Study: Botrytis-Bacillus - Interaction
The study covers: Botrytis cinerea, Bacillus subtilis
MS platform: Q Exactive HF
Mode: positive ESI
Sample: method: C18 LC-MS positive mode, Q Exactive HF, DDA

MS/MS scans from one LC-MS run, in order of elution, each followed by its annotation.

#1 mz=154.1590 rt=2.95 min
Minor, 4-15% at m/z 56.0501 [C3H6N+ (C7H14 lost)] / 81.0702 [C6H9+ (C4H11N lost)] / 95.0860 [C7H11+ (C3H9N lost)] / 70.0657 [C4H8N+ (C6H12 lost)] / 96.0811 [C6H10N+ (C4H10 lost)] / 55.9350 / 136.0747 / 108.0812 / 130.9819 / 56.9653 / 57.0705 [C4H9+ (C6H11N lost)] / 55.0548 [C4H7+ (C6H13N lost)].
Major, 15-50% at m/z 71.0861 [C5H11+ (C5H9N lost)] / 69.0705 [C5H9+ (C5H11N lost)] / 112.1124 [C7H14N+ (C3H6 lost)] / 86.0967 [C5H12N+ (C5H8 lost)] / 84.0812 [C5H10N+ (C5H10 lost)].
Dominant, 50-100% at m/z 154.1590 [precursor] / 98.0968 [C6H12N+ (C4H8 lost)].
Interpretation: Composition C10H20N+; not identified further. Confidence 1.00.

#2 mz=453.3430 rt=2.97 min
Minor, 4-15% at m/z 199.1804 [C11H23N2O+] / 154.1591 [C10H20N+] / 114.0915 [C6H12NO+].
Major, 15-50% at m/z 182.1539 [C11H20NO+].
Dominant, 50-100% at m/z 227.1752 [C12H23N2O2+] / 86.0969 [C5H12N+].
Interpretation: Composition C24H45N4O4+; not identified further. Class: Carboxylic acids and derivatives. Confidence 0.99.

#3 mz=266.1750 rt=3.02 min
Trace, 0-4% at m/z 69.0705 / 109.0650.
Minor, 4-15% at m/z 93.0703 [C7H9+ (C8H15NO3 lost)] / 107.0858 [C8H11+ (C7H13NO3 lost)] / 134.0965 [C9H12N+ (C6H12O3 lost)] / 79.0549 [C6H7+ (C9H17NO3 lost)] / 70.0658 [C4H8N+ (C11H16O3 lost)] / 115.0542 [C9H7+ (C6H17NO3 lost)] / 132.1022 [C6H14NO2+ (C9H10O lost)] / 72.0813 [C4H10N+ (C11H14O3 lost)].
Major, 15-50% at m/z 117.0701 [C9H9+ (C6H15NO3 lost)] / 94.0656 [C6H8N+ (C9H16O3 lost)] / 152.1071 [C9H14NO+ (C6H10O2 lost)].
Dominant, 50-100% at m/z 135.0805 [C9H11O+ (C6H13NO2 lost)].
Interpretation: Composition C15H24NO3+; not identified further. Confidence 1.00.

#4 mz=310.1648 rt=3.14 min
Minor, 4-15% at m/z 59.0498 [C3H7O+] / 129.0547 [C6H9O3+ (C10H15NO2 lost)] / 224.2856 / 108.0809 [C7H10N+] / 162.0911 [C10H12NO+ (C6H12O4 lost)] / 133.1011 [C10H13+ (C6H11NO5 lost)] / 88.0763 [C4H10NO+] / 111.0259 / 165.0896 / 145.1259 / 84.0450 [C4H6NO+] / 220.8553 / 85.9738.
Major, 15-50% at m/z 136.1120 [C9H14N+ (C7H10O5 lost)] / 119.0859 [C9H11+ (C7H13NO5 lost)] / 164.1071 [C10H14NO+ (C6H10O4 lost)].
Dominant, 50-100% at m/z 182.1176 [C10H16NO2+ (C6H8O3 lost)].
Interpretation: Composition C16H24NO5+; not identified further. Confidence 0.96.

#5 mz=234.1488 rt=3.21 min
Trace, 0-4% at m/z 93.0701 / 71.0862 / 198.8273.
Minor, 4-15% at m/z 69.0704 [C5H9+ (C9H11NO2 lost)] / 97.0650 [C6H9O+ (C8H11NO lost)] / 114.0916 [C6H12NO+ (C8H8O lost)] / 224.2807 / 164.0699 [C9H10NO2+ (C5H10 lost)] / 73.0288 [C3H5O2+ (C11H15N lost)].
Major, 15-50% at m/z 234.1488 [precursor] / 138.0912 [C8H12NO+ (C6H8O lost)].
Dominant, 50-100% at m/z 121.0649 [C8H9O+ (C6H11NO lost)].
Interpretation: Composition C14H20NO2+; not identified further. Class: Phenols. Confidence 1.00.

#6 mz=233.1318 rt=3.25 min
Minor, 4-15% at m/z 72.0449 [C3H6NO+ (C7H15NOS lost)] / 102.0375 [C4H8NS+ (C6H13NO2 lost)] / 114.0915 [C6H12NO+ (C4H9NOS lost)] / 78.0377 [C2H8NS+ (C8H13NO2 lost)] / 131.0638 [C5H11N2S+ (C5H10O2 lost)] / 233.1319 [precursor] / 114.0374 [C5H8NS+ (C5H13NO2 lost)].
Major, 15-50% at m/z 149.0743 [C5H13N2OS+ (C5H8O lost)] / 86.0969 [C5H12N+ (C5H9NO2S lost)] / 85.0653 [C5H9O+ (C5H12N2OS lost)] / 132.0478 [C5H10NOS+ (C5H11NO lost)].
Dominant, 50-100% at m/z 57.0705 [C4H9+ (C6H12N2O2S lost)] / 156.1019 [C8H14NO2+ (C2H7NS lost)].
Interpretation: C10H21N2O2S+; most likely C10H20N2O2S as [M+H]+. No structure assigned. Class: Carboxylic acids and derivatives. Confidence 0.99.
Candidates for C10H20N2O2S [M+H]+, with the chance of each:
15% CCC(C)C(=O)NCCC(=O)NCCS (in silico)
85% other

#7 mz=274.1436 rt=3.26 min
Minor, 4-15% at m/z 246.1488 [C15H20NO2+ (CO lost)] / 184.1117 [C13H14N+ (C3H6O3 lost)] / 210.1266 / 228.1374 / 167.0852 [C13H11+ (C3H9NO3 lost)] / 156.0804 [C11H10N+ (C5H10O3 lost)] / 143.0518 / 256.1020.
Major, 15-50% at m/z 256.1328 [C16H18NO2+ (H2O lost)] / 238.1216 / 220.2434 / 226.1222 [C15H16NO+ (CH4O2 lost)] / 70.0656 [C4H8N+].
Dominant, 50-100% at m/z 212.1069 [C14H14NO+ (C2H6O2 lost)] / 274.1430 [precursor].
Interpretation: Composition C16H20NO3+; not identified further. Confidence 0.99.

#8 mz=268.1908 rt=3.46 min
Minor, 4-15% at m/z 95.0858 [C7H11+ (C8H15NO3 lost)] / 69.0704 [C5H9+ (C10H17NO3 lost)] / 95.0494 [C6H7O+ (C9H19NO2 lost)] / 138.0908 [C8H12NO+ (C7H14O2 lost)] / 224.2824 / 144.1011 / 136.1123 [C9H14N+ (C6H12O3 lost)] / 91.0545 [C7H7+ (C8H19NO3 lost)] / 93.0704 [C7H9+ (C8H17NO3 lost)] / 132.1018 [C6H14NO2+ (C9H12O lost)] / 76.9085.
Major, 15-50% at m/z 137.0964 [C9H13O+ (C6H13NO2 lost)] / 154.1224 [C9H16NO+ (C6H10O2 lost)] / 119.0860 [C9H11+ (C6H15NO3 lost)].
Dominant, 50-100% at m/z 70.0657 [C4H8N+ (C11H18O3 lost)] / 79.0548 [C6H7+ (C9H19NO3 lost)].
Interpretation: Composition C15H26NO3+; not identified further. Confidence 1.00.

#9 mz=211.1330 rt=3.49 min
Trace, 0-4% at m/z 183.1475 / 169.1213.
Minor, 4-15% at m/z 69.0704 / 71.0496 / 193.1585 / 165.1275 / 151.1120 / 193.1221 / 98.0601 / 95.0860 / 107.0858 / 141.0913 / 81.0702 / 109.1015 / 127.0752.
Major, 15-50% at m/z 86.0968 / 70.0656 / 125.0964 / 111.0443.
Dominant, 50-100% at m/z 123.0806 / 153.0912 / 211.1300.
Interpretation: No confident match or formula.

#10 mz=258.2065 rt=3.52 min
Minor, 4-15% at m/z 170.1187 [C9H16NO2+ (C5H12O lost)] / 240.1964 [C14H26NO2+ (H2O lost)] / 224.2846 / 126.1284 [C8H16N+ (C6H12O3 lost)] / 119.0861 [C9H11+ (C5H17NO3 lost)] / 134.9129 / 180.9722 / 78.9976.
Major, 15-50% at m/z 57.0341 [C3H5O+] / 69.0705 [C5H9+ (C9H19NO3 lost)] / 258.2071 [precursor].
Dominant, 50-100% at m/z 144.1383 [C8H18NO+ (C6H10O2 lost)] / 127.1117 [C8H15O+ (C6H13NO2 lost)].
Interpretation: C14H28NO3+; most likely C14H27NO3 as [M+H]+. No structure assigned. Confidence 0.97.

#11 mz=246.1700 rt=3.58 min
Trace, 0-4% at m/z 69.0703 / 200.1073.
Minor, 4-15% at m/z 120.0658 [C4H10NO3+ (C8H14O lost)] / 200.1652 [C11H22NO2+ (CH2O2 lost)] / 57.0705 [C4H9+ (C8H15NO4 lost)] / 74.0605 [C3H8NO+ (C9H16O3 lost)] / 102.0551 [C4H8NO2+ (C8H16O2 lost)].
Major, 15-50% at m/z 132.1020 [C6H14NO2+ (C6H10O2 lost)].
Dominant, 50-100% at m/z 86.0969 [C5H12N+ (C7H12O4 lost)].
Interpretation: Composition C12H24NO4+; not identified further. Class: Carboxylic acids and derivatives. Confidence 1.00.

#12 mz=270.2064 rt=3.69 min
Trace, 0-4% at m/z 98.0968.
Minor, 4-15% at m/z 252.1958 [C15H26NO2+ (H2O lost)] / 140.1073 [C8H14NO+ (C7H14O2 lost)] / 270.2057 [precursor] / 121.1015 [C9H13+ (C6H15NO3 lost)] / 93.0705 [C7H9+ (C8H19NO3 lost)] / 139.1117 [C9H15O+ (C6H13NO2 lost)] / 97.0651 [C6H9O+ (C9H19NO2 lost)] / 220.0585 / 95.0858 [C7H11+ (C8H17NO3 lost)] / 83.0860 [C6H11+ (C9H17NO3 lost)] / 182.1172 [C10H16NO2+ (C5H12O lost)] / 79.0546 [C6H7+ (C9H21NO3 lost)] / 132.1017 [C6H14NO2+ (C9H14O lost)].
Major, 15-50% at m/z 81.0704 [C6H9+ (C9H19NO3 lost)] / 138.1277 [C9H16N+ (C6H12O3 lost)] / 69.0705 [C5H9+].
Dominant, 50-100% at m/z 156.1383 [C9H18NO+ (C6H10O2 lost)].
Interpretation: C15H28NO3+; most likely C15H27NO3 as [M+H]+. No structure assigned. Confidence 0.86.

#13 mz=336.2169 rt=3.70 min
Minor, 4-15% at m/z 117.0702 [C9H9+] / 69.0704 [C5H9+] / 133.1007 [C10H13+] / 131.0850 [C10H11+] / 91.0546 [C7H7+] / 107.0861 [C8H11+] / 67.0547 [C5H7+] / 93.0700 [C7H9+] / 144.1087 / 318.9535.
Major, 15-50% at m/z 119.0856 [C9H11+] / 84.0814 [C5H10N+] / 159.1167 [C12H15+ (C7H15NO4 lost)] / 145.1009 [C11H13+ (C8H17NO4 lost)] / 121.0648 [C8H9O+] / 159.0806 [C11H11O+ (C8H19NO3 lost)] / 204.1387 [C13H18NO+ (C6H12O3 lost)] / 105.0701 [C8H9+] / 205.1221 [C13H17O2+ (C6H13NO2 lost)].
Dominant, 50-100% at m/z 70.0658 [C4H8N+] / 161.1325 [C12H17+ (C7H13NO4 lost)] / 187.1114 [C13H15O+ (C6H15NO3 lost)].
Interpretation: Composition C19H30NO4+; not identified further. Confidence 0.99.

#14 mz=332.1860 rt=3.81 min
Minor, 4-15% at m/z 123.0805 [C8H11O+] / 94.0660 [C6H8N+] / 69.0705 [C5H9+] / 84.0448 [C4H6NO+] / 147.0802 [C10H11O+ (C9H15NO3 lost)] / 165.0910 [C10H13O2+ (C9H13NO2 lost)] / 74.0970 [C4H12N+] / 95.0738 / 93.0706 [C7H9+] / 143.0854 [C11H11+ (C8H15NO4 lost)] / 79.0549 [C6H7+].
Major, 15-50% at m/z 136.1122 [C9H14N+ (C10H12O4 lost)] / 164.1072 [C10H14NO+ (C9H12O3 lost)] / 105.0701 [C8H9+] / 119.0856 [C9H11+].
Dominant, 50-100% at m/z 182.1176 [C10H16NO2+ (C9H10O2 lost)].
Interpretation: Composition C19H26NO4+; not identified further. Confidence 1.00.

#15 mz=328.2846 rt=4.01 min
Minor, 4-15% at m/z 223.2465 / 57.0706 [C4H9+] / 230.8737 / 315.6638 / 61.0221 / 302.1030 / 100.1263 / 261.2854.
Dominant, 50-100% at m/z 74.0970 [C4H12N+].
Interpretation: Composition C19H38NO3+; not identified further. Confidence 0.99.

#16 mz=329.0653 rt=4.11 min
Trace, 0-4% at m/z 69.0700.
Minor, 4-15% at m/z 169.0643 [C12H9O+ (C5H4O6 lost)] / 283.0270 / 227.0713 [C14H11O3+ (C3H2O4 lost)] / 177.0186 [C9H5O4+ (C8H8O3 lost)] / 253.0462 / 240.0394 / 225.0541 [C14H9O3+ (C3H4O4 lost)] / 90.1168 / 126.9446.
Major, 15-50% at m/z 197.0594 [C13H9O2+ (C4H4O5 lost)] / 296.0304 / 311.0547 [C17H11O6+ (H2O lost)] / 255.0648 [C15H11O4+ (C2H2O3 lost)] / 221.2146.
Dominant, 50-100% at m/z 283.0600 [C16H11O5+ (CH2O2 lost)].
Interpretation: C17H13O7+; most likely C17H12O7 as [M+H]+. No structure assigned. Confidence 0.95.

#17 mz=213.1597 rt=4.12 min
Trace, 0-4% at m/z 81.0702 / 105.0699 / 57.0707 / 84.1119 / 201.2019.
Minor, 4-15% at m/z 145.0970 [C6H13N2O2+ (C5H8 lost)] / 55.0550 [C4H7+ (C7H14N2O2 lost)] / 82.0653 [C5H8N+ (C6H13NO2 lost)] / 83.0735 / 88.0761 [C4H10NO+ (C7H11NO lost)].
Major, 15-50% at m/z 157.0969 [C7H13N2O2+ (C4H8 lost)] / 213.1604 [precursor] / 146.0811 / 100.0761 [C5H10NO+ (C6H11NO lost)] / 69.0705 [C5H9+ (C6H12N2O2 lost)].
Dominant, 50-100% at m/z 86.0969 [C5H12N+ (C6H9NO2 lost)] / 59.0498 [C3H7O+ (C8H14N2O lost)].
Interpretation: Composition C11H21N2O2+; not identified further. Confidence 0.97.

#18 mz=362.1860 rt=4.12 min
Trace, 0-4% at m/z 144.8271 / 117.0703 [C9H9+] / 131.0845 / 51.9968 / 58.0781.
Minor, 4-15% at m/z 247.1107 [C16H13N3+•] / 234.1154 [C16H14N2+•] / 260.1178 [C17H14N3+ (C5H10O2 lost)] / 248.1175 / 344.1779 / 259.1107 [C17H13N3+•].
Major, 15-50% at m/z 316.1802 [C21H22N3+ (CH2O2 lost)] / 318.1966 [C21H24N3+ (CO2 lost)].
Dominant, 50-100% at m/z 362.1860 [precursor].
Interpretation: C22H24N3O2+; most likely C22H23N3O2 as [M+H]+. No structure assigned. Class: Carboxylic acids and derivatives. Confidence 0.86.
Candidates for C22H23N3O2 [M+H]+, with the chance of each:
14% CC(C)CC(Nc1cnc(-c2ccccc2)c(-c2ccccc2)n1)C(=O)O (in silico)
4% 2-[[6-(4-phenylphenyl)pyrimidin-4-yl]amino]hexanoic acid, CCCCC(Nc1cc(-c2ccc(-c3ccccc3)cc2)ncn1)C(=O)O
82% other

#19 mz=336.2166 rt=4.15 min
Minor, 4-15% at m/z 119.0855 [C9H11+] / 105.0703 [C8H9+] / 204.1378 [C13H18NO+ (C6H12O3 lost)] / 69.0707 [C5H9+] / 120.0811 [C8H10N+] / 84.0809 [C5H10N+] / 184.1328 [C10H18NO2+ (C9H12O2 lost)] / 67.0546 [C5H7+] / 133.1015 [C10H13+] / 53.0783 / 194.9104.
Major, 15-50% at m/z 161.1323 [C12H17+ (C7H13NO4 lost)] / 159.1165 [C12H15+ (C7H15NO4 lost)] / 187.1115 [C13H15O+ (C6H15NO3 lost)] / 145.1006 [C11H13+ (C8H17NO4 lost)].
Dominant, 50-100% at m/z 70.0657 [C4H8N+].
Interpretation: Composition C19H30NO4+; not identified further. Confidence 0.95.

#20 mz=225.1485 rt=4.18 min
Trace, 0-4% at m/z 81.0703 [C6H9+ (C7H12O3 lost)] / 57.0704 [C4H9+ (C9H12O3 lost)] / 183.1169 / 181.8040.
Dominant, 50-100% at m/z 225.1483 [precursor].
Interpretation: Composition C13H21O3+; not identified further. Confidence 0.90.
Candidates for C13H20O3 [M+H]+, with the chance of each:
12% Nipyrone A, CCC(C)CC(C)c1cc(O)c(C)c(=O)o1
5% Conexipyrone C, CCC(C)CCc1oc(=O)c(C)c(O)c1C
5% 2,2-dimethylpropanoyl (4Z,6E)-octa-4,6-dienoate, CC=CC=CCCC(=O)OC(=O)C(C)(C)C
78% other

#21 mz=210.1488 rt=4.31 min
Trace, 0-4% at m/z 180.0803 / 168.1007 / 123.0806 [C8H11O+ (C4H9NO lost)] / 181.0891 / 140.1069 / 208.0756 / 91.8805.
Minor, 4-15% at m/z 167.0721 / 182.1540 [C11H20NO+ (CO lost)] / 98.0606 [C5H8NO+ (C7H12O lost)] / 69.0705 [C5H9+ (C7H11NO2 lost)] / 186.1130 / 115.0545 [C9H7+ (C3H13NO2 lost)] / 55.0185 [C3H3O+ (C9H17NO lost)].
Major, 15-50% at m/z 165.0696 / 182.0967 / 111.0803 [C7H11O+ (C5H9NO lost)] / 83.0861 [C6H11+ (C6H9NO2 lost)] / 55.0550 [C4H7+ (C8H13NO2 lost)].
Dominant, 50-100% at m/z 210.1488 [precursor] / 156.1019 [C8H14NO2+ (C4H6 lost)] / 72.0814 [C4H10N+ (C8H10O2 lost)].
Interpretation: Composition C12H20NO2+; not identified further. Confidence 0.99.

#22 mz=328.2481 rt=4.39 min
Minor, 4-15% at m/z 224.2816 / 57.0705 [C4H9+] / 88.0395 [C3H6NO2+] / 83.0858 [C6H11+] / 164.9283 / 193.7673.
Major, 15-50% at m/z 106.0503 [C3H8NO3+] / 60.0451 [C2H6NO+].
Dominant, 50-100% at m/z 74.0970 [C4H12N+].
Interpretation: Composition C18H34NO4+; not identified further. Class: Carboxylic acids and derivatives. Confidence 1.00.

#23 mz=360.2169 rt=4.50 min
Trace, 0-4% at m/z 67.0550 / 224.2769 / 69.0704 / 258.1509 / 56.0502 / 170.1324 / 212.1442 / 155.0387.
Minor, 4-15% at m/z 120.0664 [C4H10NO3+] / 81.0704 [C6H9+] / 213.0659 / 74.0606 [C3H8NO+] / 93.0705 [C7H9+] / 102.0552 [C4H8NO2+] / 185.0715.
Major, 15-50% at m/z 166.0860 [C9H12NO2+ (C12H18O2 lost)].
Dominant, 50-100% at m/z 120.0810 [C8H10N+].
Interpretation: Composition C21H30NO4+; not identified further. Class: Carboxylic acids and derivatives. Confidence 1.00.

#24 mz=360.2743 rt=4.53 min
Minor, 4-15% at m/z 56.0502 [C3H6N+] / 224.2811 / 95.0861 [C7H11+] / 93.0706 [C7H9+] / 74.0972 [C4H12N+] / 258.1479 / 79.0543 [C6H7+] / 83.0860 [C6H11+] / 69.0215 / 83.9754.
Major, 15-50% at m/z 74.0607 [C3H8NO+] / 102.0553 [C4H8NO2+] / 166.0864 [C9H12NO2+ (C10H26O3 lost)].
Dominant, 50-100% at m/z 120.0658 [C4H10NO3+] / 120.0808 [C8H10N+].
Interpretation: C19H38NO5+; most likely C19H37NO5 as [M+H]+. No structure assigned. Class: Carboxylic acids and derivatives. Confidence 0.95.
Candidates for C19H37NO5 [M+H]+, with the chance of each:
14% CC(O)C(NC(=O)CCCCCCCCCCCCCCO)C(=O)O (in silico)
5% CCCCCCC(O)CCCCCCCC(=O)NC(C(=O)O)C(C)O (in silico)
81% other

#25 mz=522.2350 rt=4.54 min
Minor, 4-15% at m/z 294.0881 [C16H12N3O3+] / 227.0818 [C13H11N2O2+] / 471.9343 / 292.8853 / 354.1337 [C20H20NO5+ (C7H12N4O lost)] / 132.1416 / 417.3092.
Major, 15-50% at m/z 266.0923 [C15H12N3O2+] / 221.1769 [C12H21N4+].
Dominant, 50-100% at m/z 70.0657 [C4H8N+] / 229.1542 [C11H21N2O3+] / 255.0759 [C14H11N2O3+].
Interpretation: C27H32N5O6+; most likely C27H31N5O6 as [M+H]+. No structure assigned. Class: Carboxylic acids and derivatives. Confidence 0.97.
